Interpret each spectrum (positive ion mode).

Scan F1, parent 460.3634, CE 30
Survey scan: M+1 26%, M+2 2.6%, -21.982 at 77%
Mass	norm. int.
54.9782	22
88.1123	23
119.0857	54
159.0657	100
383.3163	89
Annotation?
Ion formula C25H50NO6+; adduct and structure open. Estimated probability 0.96. Eluted at 1344 s.
Peaks: 159.0657: C7H11O4+; 119.0857: C9H11+

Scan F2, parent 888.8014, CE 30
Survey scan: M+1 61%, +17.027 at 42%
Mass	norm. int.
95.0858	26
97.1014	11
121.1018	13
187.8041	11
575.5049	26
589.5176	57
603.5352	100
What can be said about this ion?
Lipid: TG 53:3 (C56H102O6, [M+NH4]+). Eluted at 1344 s.
Peaks: 603.5352: C39H71O4+; 589.5176: C38H69O4+; 121.1018: C9H13+; 97.1014: C7H13+; 95.0858: C7H11+

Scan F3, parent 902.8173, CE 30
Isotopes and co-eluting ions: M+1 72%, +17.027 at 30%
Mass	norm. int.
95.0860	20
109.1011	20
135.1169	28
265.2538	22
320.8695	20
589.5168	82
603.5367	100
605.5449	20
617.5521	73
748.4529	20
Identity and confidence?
Lipid: TG 54:3 (C57H104O6, [M+NH4]+). Eluted at 1345 s.
Peaks: 589.5168: C38H69O4+; 135.1169: C10H15+; 109.1011: C8H13+; 95.0860: C7H11+

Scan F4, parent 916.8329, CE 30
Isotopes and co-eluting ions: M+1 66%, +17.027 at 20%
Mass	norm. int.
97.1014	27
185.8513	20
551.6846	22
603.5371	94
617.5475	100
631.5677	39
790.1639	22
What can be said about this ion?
triacylglycerol; TG 55:3; C58H106O6; [M+NH4]+. Eluted at 1346 s.
Peaks: 617.5475: C40H73O4+; 97.1014: C7H13+

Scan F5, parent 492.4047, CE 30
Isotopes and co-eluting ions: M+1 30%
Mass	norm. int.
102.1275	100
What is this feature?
Ion formula probably C30H54NO4+. Estimated probability 0.72. Eluted at 1346 s.
Peaks: 102.1275: C6H16N+

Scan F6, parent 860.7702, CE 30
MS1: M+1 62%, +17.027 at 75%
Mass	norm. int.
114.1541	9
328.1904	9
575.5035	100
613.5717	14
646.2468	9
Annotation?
triacylglycerol; TG 51:3; C54H98O6; [M+NH4]+. Eluted at 1347 s.
Peaks: 575.5035: C37H67O4+; 328.1904: C20H26NO3+

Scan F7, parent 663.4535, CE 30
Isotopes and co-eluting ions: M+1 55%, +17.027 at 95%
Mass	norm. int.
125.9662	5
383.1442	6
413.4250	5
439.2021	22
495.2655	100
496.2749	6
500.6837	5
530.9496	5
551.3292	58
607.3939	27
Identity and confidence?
C42H63O4P, seen as [M+H]+. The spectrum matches Tris(2,4-di-tert-butylphenyl)phosphate, CC(C)(C)c1ccc(OP(=O)(Oc2ccc(C(C)(C)C)cc2C(C)(C)C)Oc2ccc(C(C)(C)C)cc2C(C)(C)C)c(C(C)(C)C)c1 (MSI level 2). Class: Organic acids and derivatives > Organic phosphoric acids and derivatives. Eluted at 1347 s.
Peaks: 551.3292: C34H48O4P+; 495.2655: C30H40O4P+; 439.2021: C26H32O4P+

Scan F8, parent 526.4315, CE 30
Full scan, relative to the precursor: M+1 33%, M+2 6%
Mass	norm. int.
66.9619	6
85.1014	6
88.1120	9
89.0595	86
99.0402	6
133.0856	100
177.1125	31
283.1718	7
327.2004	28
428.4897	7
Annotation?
C27H60NO8+; most likely C27H56O8 as [M+NH4]+. No structure assigned. Class: Organooxygen compounds. Estimated probability 0.98. Eluted at 1348 s.
Peaks: 327.2004: C14H31O8+; 85.1014: C6H13+
Chance of each structure for C27H56O8 [M+NH4]+: CCCCCCCCCCCCCOCCOCCOCCOCCOCCOCCOCCO (19%); CCCCCCCCCCCC(C)OCCOCCOCCOCCOCCOCCOCCO (in silico) (10%); something else (71%)

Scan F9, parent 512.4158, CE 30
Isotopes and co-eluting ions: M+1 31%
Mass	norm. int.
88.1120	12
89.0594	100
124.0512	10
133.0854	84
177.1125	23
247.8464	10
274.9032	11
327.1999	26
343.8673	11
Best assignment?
C26H58NO8+; most likely C26H54O8 as [M+NH4]+. No structure assigned. Class: Organooxygen compounds. Estimated probability 0.94. Eluted at 1348 s.
Peaks: 327.1999: C14H31O8+; 177.1125: C8H17O4+; 133.0854: C6H13O3+; 124.0512: C7H8O2+•; 89.0594: C4H9O2+
Chance of each structure for C26H54O8 [M+NH4]+: Dodecylheptaglycol, CCCCCCCCCCCCOCCOCCOCCOCCOCCOCCOCCO (30%); CCCCCCCCCCC(C)OCCOCCOCCOCCOCCOCCOCCO (in silico) (5%); something else (65%)

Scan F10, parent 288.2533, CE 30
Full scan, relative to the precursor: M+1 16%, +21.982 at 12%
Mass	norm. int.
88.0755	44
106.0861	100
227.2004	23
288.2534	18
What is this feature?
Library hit: Lauryl diethanolamide; C16H33NO3; [M+H]+; N(CCO)(CCO)C(=O)CCCCCCCCCCC. Chain, branch and double-bond positions are not determined. Eluted at 1349 s.
Peaks: 288.2534: precursor; 227.2004: C14H27O2+; 106.0861: C4H12NO2+; 88.0755: C4H10NO+

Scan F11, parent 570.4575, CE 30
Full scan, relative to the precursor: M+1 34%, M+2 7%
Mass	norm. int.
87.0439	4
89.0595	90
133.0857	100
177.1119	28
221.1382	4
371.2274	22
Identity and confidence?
C29H64NO9+; most likely C29H60O9 as [M+NH4]+. No structure assigned. Class: Organooxygen compounds. Estimated probability 0.96. Eluted at 1349 s.
Peaks: 371.2274: C16H35O9+; 221.1382: C10H21O5+; 177.1119: C8H17O4+; 133.0857: C6H13O3+; 89.0595: C4H9O2+; 87.0439: C4H7O2+
Chance of each structure for C29H60O9 [M+NH4]+: CCCCCCCCCCCC(C)OCCOCCOCCOCCOCCOCCOCCOCCO (26%); CCCCCCCCCCCCCOCCOCCOCCOCCOCCOCCOCCOCCO (14%); CCCCCCCCCCC(CC)OCCOCCOCCOCCOCCOCCOCCOCCO (in silico) (4%); CCCCCCC(CCCCCC)OCCOCCOCCOCCOCCOCCOCCOCCO (in silico) (3%); something else (53%)

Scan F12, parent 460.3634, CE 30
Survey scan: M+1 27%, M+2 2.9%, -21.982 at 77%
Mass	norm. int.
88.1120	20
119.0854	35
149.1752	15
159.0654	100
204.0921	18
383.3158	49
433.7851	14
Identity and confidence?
Ion formula C25H50NO6+; adduct and structure open. Estimated probability 0.96. Eluted at 1350 s.
Peaks: 383.3158: C23H43O4+; 159.0654: C7H11O4+; 119.0854: C9H11+

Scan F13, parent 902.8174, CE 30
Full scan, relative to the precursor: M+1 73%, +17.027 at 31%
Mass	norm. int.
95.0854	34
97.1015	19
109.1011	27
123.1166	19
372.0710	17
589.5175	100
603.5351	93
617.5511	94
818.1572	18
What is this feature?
[M+NH4]+ of TG 54:3, C57H104O6 (rule-based lipid annotation). Eluted at 1351 s.
Peaks: 617.5511: C40H73O4+; 603.5351: C39H71O4+; 589.5175: C38H69O4+; 123.1166: C9H15+; 109.1011: C8H13+; 97.1015: C7H13+; 95.0854: C7H11+

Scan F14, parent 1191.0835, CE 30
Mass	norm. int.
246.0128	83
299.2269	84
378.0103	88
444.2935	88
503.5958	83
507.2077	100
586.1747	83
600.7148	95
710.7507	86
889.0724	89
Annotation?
Unknown. Eluted at 1351 s.

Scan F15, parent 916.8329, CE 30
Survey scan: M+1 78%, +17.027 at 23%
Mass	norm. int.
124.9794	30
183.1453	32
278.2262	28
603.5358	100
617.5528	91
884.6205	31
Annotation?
triacylglycerol; TG 55:3; C58H106O6; [M+NH4]+. Sum composition; the individual chains are not resolved. Eluted at 1352 s.

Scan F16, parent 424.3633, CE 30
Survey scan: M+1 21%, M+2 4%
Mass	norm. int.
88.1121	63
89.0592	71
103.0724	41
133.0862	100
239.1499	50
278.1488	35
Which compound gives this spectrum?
Ion formula C22H50NO6+; adduct and structure open. Class: Organooxygen compounds. Estimated probability 0.98. Eluted at 1352 s.

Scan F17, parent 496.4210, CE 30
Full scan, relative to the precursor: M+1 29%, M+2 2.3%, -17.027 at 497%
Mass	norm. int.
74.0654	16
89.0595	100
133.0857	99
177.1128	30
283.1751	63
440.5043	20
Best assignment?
C26H58NO7+; most likely C26H54O7 as [M+NH4]+. No structure assigned. Class: Organooxygen compounds. Estimated probability 0.90. Eluted at 1353 s.
Peaks: 283.1751: C12H27O7+
Chance of each structure for C26H54O7 [M+NH4]+: 3,6,9,12,15,18-Hexaoxadotriacontan-1-ol, CCCCCCCCCCCCCCOCCOCCOCCOCCOCCOCCO (30%); CCCCCCCCCCCCC(C)OCCOCCOCCOCCOCCOCCO (in silico) (7%); something else (63%)

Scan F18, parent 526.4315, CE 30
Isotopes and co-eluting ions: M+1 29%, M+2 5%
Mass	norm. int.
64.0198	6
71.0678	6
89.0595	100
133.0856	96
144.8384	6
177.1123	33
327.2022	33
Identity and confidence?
C27H60NO8+; most likely C27H56O8 as [M+NH4]+. No structure assigned. Class: Organooxygen compounds. Estimated probability 0.98. Eluted at 1353 s.
Chance of each structure for C27H56O8 [M+NH4]+: CCCCCCCCCCCCCOCCOCCOCCOCCOCCOCCOCCO (19%); CCCCCCCCCCCC(C)OCCOCCOCCOCCOCCOCCOCCO (in silico) (10%); something else (71%)

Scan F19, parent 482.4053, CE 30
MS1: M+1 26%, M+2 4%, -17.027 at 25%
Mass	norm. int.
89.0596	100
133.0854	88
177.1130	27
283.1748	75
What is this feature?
C25H56NO7+; most likely C25H52O7 as [M+NH4]+. No structure assigned. Class: Organooxygen compounds. Estimated probability 0.93. Eluted at 1353 s.
Peaks: 283.1748: C12H27O7+
Chance of each structure for C25H52O7 [M+NH4]+: CCCCCCCCCCCCCOCCOCCOCCOCCOCCOCCO (28%); CCCCCCCCCCCC(C)OCCOCCOCCOCCOCCOCCO (in silico) (6%); something else (66%)

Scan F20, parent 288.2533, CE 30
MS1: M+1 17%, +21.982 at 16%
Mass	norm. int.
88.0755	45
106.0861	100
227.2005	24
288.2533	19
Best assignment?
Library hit: Lauryl diethanolamide; C16H33NO3; [M+H]+; C(CC)CCCCCCCCC(=O)N(CCO)CCO. The spectrum does not place double bonds or branches. Belongs to Lipids and lipid-like molecules / Fatty Acyls. Eluted at 1354 s.
Peaks: 288.2533: precursor; 227.2005: C14H27O2+; 106.0861: C4H12NO2+; 88.0755: C4H10NO+

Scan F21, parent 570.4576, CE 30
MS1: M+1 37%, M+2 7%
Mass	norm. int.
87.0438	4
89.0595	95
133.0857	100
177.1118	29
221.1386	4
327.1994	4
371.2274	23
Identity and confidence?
C29H64NO9+; most likely C29H60O9 as [M+NH4]+. No structure assigned. Estimated probability 0.96. Eluted at 1355 s.
Peaks: 371.2274: C16H35O9+; 221.1386: C10H21O5+; 177.1118: C8H17O4+; 133.0857: C6H13O3+; 89.0595: C4H9O2+; 87.0438: C4H7O2+
Chance of each structure for C29H60O9 [M+NH4]+: CCCCCCCCCCCC(C)OCCOCCOCCOCCOCCOCCOCCOCCO (26%); CCCCCCCCCCCCCOCCOCCOCCOCCOCCOCCOCCOCCO (14%); CCCCCCCCCCC(CC)OCCOCCOCCOCCOCCOCCOCCOCCO (in silico) (4%); CCCCCCC(CCCCCC)OCCOCCOCCOCCOCCOCCOCCOCCO (in silico) (3%); something else (53%)

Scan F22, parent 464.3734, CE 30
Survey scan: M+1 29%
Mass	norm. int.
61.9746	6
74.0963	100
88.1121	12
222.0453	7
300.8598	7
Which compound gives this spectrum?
Ion formula C28H50NO4+; adduct and structure open. Estimated probability 0.91. Eluted at 1355 s.
Peaks: 88.1121: C5H14N+; 74.0963: C4H12N+

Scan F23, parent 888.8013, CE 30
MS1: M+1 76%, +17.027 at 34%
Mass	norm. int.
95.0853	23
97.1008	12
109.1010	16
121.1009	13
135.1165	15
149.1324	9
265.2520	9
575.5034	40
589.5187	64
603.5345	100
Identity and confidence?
Level 3: TG 53:3 | C56H102O6 | [M+NH4]+. Eluted at 1356 s.
Peaks: 603.5345: C39H71O4+; 589.5187: C38H69O4+; 575.5034: C37H67O4+; 265.2520: C18H33O+; 149.1324: C11H17+; 135.1165: C10H15+; 121.1009: C9H13+; 109.1010: C8H13+; 97.1008: C7H13+; 95.0853: C7H11+

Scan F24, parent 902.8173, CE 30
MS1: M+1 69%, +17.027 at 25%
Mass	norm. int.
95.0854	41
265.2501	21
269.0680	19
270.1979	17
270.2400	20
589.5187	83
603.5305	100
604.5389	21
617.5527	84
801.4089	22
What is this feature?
[M+NH4]+ of TG 54:3, C57H104O6 (rule-based lipid annotation). Eluted at 1356 s.
Peaks: 589.5187: C38H69O4+; 270.1979: C19H26O+•; 95.0854: C7H11+

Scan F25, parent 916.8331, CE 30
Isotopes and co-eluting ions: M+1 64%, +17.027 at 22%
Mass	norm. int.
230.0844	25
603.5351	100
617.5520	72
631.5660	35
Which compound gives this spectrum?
Ion formula probably C58H110NO6+. Eluted at 1357 s.
Peaks: 631.5660: C41H75O4+; 603.5351: C39H71O4+

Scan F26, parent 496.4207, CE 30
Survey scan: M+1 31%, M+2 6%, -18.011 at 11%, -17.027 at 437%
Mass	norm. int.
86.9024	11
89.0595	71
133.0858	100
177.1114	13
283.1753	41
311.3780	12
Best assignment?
C26H58NO7+; most likely C26H54O7 as [M+NH4]+. No structure assigned. Class: Organooxygen compounds. Estimated probability 0.90. Eluted at 1358 s.
Peaks: 283.1753: C12H27O7+
Chance of each structure for C26H54O7 [M+NH4]+: 3,6,9,12,15,18-Hexaoxadotriacontan-1-ol, CCCCCCCCCCCCCCOCCOCCOCCOCCOCCOCCO (30%); CCCCCCCCCCCCC(C)OCCOCCOCCOCCOCCOCCO (in silico) (7%); something else (63%)

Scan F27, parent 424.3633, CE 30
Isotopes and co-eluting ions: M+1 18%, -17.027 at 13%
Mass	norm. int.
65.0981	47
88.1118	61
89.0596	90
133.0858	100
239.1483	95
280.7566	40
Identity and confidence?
Ion formula C22H50NO6+; adduct and structure open. Class: Organooxygen compounds. Estimated probability 0.98. Eluted at 1358 s.
Peaks: 239.1483: C10H23O6+

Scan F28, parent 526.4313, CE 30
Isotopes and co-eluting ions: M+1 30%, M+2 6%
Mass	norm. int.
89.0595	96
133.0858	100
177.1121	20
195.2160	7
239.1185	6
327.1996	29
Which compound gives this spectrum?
C27H60NO8+; most likely C27H56O8 as [M+NH4]+. No structure assigned. Class: Organooxygen compounds. Estimated probability 0.98. Eluted at 1359 s.
Chance of each structure for C27H56O8 [M+NH4]+: CCCCCCCCCCCCCOCCOCCOCCOCCOCCOCCOCCO (19%); CCCCCCCCCCCC(C)OCCOCCOCCOCCOCCOCCOCCO (in silico) (10%); something else (71%)

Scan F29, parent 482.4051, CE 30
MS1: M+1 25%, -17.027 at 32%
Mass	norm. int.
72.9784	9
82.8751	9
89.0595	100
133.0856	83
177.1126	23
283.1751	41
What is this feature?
C25H56NO7+; most likely C25H52O7 as [M+NH4]+. No structure assigned. Class: Organooxygen compounds. Estimated probability 0.93. Eluted at 1359 s.
Peaks: 283.1751: C12H27O7+
Chance of each structure for C25H52O7 [M+NH4]+: CCCCCCCCCCCCCOCCOCCOCCOCCOCCOCCO (28%); CCCCCCCCCCCC(C)OCCOCCOCCOCCOCCOCCO (in silico) (6%); something else (66%)

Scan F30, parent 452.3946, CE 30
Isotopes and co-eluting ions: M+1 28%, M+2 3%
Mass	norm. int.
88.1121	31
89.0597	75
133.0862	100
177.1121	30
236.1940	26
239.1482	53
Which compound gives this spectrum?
Ion formula C24H54NO6+; adduct and structure open. Class: Organooxygen compounds. Estimated probability 0.99. Eluted at 1359 s.
Peaks: 239.1482: C10H23O6+

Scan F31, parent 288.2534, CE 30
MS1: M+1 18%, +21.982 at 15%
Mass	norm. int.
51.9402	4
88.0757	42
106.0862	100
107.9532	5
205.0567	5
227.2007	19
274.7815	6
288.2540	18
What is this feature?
[M+H]+ of C16H33NO3: Lauryl diethanolamide, CCCCCCCCCCCC(=O)N(CCO)CCO, or an isomer much like it. Estimated probability 0.98. Eluted at 1359 s.
Peaks: 288.2540: precursor; 227.2007: C14H27O2+; 106.0862: C4H12NO2+; 88.0757: C4H10NO+
Chance of each structure for C16H33NO3 [M+H]+: Lauryl diethanolamide, CCCCCCCCCCCC(=O)N(CCO)CCO (16%); something else (84%)

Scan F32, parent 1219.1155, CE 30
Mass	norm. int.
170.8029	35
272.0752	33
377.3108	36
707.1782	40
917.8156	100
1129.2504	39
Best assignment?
No annotation. Eluted at 1359 s.

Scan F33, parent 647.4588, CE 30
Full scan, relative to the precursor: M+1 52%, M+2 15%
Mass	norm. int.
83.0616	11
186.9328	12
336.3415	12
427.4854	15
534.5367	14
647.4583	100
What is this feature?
No confident match or formula. Eluted at 1360 s.

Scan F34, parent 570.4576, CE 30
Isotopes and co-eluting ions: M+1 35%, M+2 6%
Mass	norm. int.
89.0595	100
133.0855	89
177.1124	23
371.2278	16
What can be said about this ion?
C29H64NO9+; most likely C29H60O9 as [M+NH4]+. No structure assigned. Class: Organooxygen compounds. Estimated probability 0.96. Eluted at 1360 s.
Peaks: 371.2278: C16H35O9+; 177.1124: C8H17O4+; 133.0855: C6H13O3+; 89.0595: C4H9O2+
Chance of each structure for C29H60O9 [M+NH4]+: CCCCCCCCCCCC(C)OCCOCCOCCOCCOCCOCCOCCOCCO (26%); CCCCCCCCCCCCCOCCOCCOCCOCCOCCOCCOCCOCCO (14%); CCCCCCCCCCC(CC)OCCOCCOCCOCCOCCOCCOCCOCCO (in silico) (4%); CCCCCCC(CCCCCC)OCCOCCOCCOCCOCCOCCOCCOCCO (in silico) (3%); something else (53%)

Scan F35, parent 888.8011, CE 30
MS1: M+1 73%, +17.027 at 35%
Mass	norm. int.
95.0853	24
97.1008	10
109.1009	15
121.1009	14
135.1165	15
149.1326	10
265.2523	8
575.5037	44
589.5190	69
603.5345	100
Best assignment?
triacylglycerol; TG 53:3; C56H102O6; [M+NH4]+. Sum composition; the individual chains are not resolved. Eluted at 1361 s.
Peaks: 603.5345: C39H71O4+; 589.5190: C38H69O4+; 575.5037: C37H67O4+; 265.2523: C18H33O+; 149.1326: C11H17+; 135.1165: C10H15+; 121.1009: C9H13+; 109.1009: C8H13+; 97.1008: C7H13+; 95.0853: C7H11+

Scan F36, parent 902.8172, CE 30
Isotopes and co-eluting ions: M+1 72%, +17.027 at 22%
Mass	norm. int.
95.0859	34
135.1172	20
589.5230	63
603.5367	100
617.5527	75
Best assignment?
triacylglycerol; TG 54:3; C57H104O6; [M+NH4]+. Eluted at 1362 s.
Peaks: 135.1172: C10H15+; 95.0859: C7H11+

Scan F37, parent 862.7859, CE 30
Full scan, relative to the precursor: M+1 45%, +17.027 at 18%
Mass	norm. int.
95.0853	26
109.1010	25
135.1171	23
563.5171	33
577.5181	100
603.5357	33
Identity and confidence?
C54H104NO6+; most likely C54H100O6 as [M+NH4]+. No structure assigned. Class: Glycerolipids. Estimated probability 0.97. Eluted at 1362 s.
Peaks: 577.5181: C37H69O4+; 135.1171: C10H15+; 109.1010: C8H13+; 95.0853: C7H11+

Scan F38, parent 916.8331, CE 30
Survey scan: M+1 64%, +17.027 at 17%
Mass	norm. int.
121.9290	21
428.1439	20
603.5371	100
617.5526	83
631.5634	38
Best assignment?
Lipid: TG 55:3 (C58H106O6, [M+NH4]+). Eluted at 1363 s.
Peaks: 631.5634: C41H75O4+

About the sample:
Instrument: Thermo Orbitrap ID-X Tribrid
Method: positive mode lipidomics, C18
Run type: pooled QC
Sample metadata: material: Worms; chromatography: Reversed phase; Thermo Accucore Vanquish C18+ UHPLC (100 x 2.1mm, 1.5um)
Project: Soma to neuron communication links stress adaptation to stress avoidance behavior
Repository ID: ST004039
